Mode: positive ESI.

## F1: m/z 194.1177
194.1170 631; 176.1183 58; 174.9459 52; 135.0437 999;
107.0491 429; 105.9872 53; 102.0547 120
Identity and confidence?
Likely formula C11H15NO2 ([M+H]+, ion C11H16NO2+). It comes off at 678 s.
Chance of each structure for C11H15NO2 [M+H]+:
  propyl 4-(aminomethyl)benzoate, CCCOC(=O)c1ccc(CN)cc1, p=4%
  1,3-Benzodioxolylbutanamine, CCC(N)Cc1ccc2c(c1)OCO2, p=4%
  CNC(C)Cc1cccc(C(=O)O)c1 (in silico), p=3%
  not listed, p=89%

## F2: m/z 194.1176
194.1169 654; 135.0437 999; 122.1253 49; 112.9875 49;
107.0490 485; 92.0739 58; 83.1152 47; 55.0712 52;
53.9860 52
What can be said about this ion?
The ion is C11H16NO2+. It comes off at 688 s.

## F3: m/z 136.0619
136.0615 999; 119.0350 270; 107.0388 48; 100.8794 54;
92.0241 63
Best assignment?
The ion is C5H6N5+. It comes off at 680 s.

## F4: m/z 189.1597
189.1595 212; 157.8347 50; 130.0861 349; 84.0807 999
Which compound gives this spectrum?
The ion is C9H21N2O2+. Likely class: Carboxylic acids and derivatives. It comes off at 687 s.

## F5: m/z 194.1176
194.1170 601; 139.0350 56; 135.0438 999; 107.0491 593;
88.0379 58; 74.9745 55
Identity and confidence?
The ion is C11H16NO2+. It comes off at 683 s.

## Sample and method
MS platform: Thermo Fusion
Sample: run type: standard; material: metabolite standards; method: positive ion mode
Project: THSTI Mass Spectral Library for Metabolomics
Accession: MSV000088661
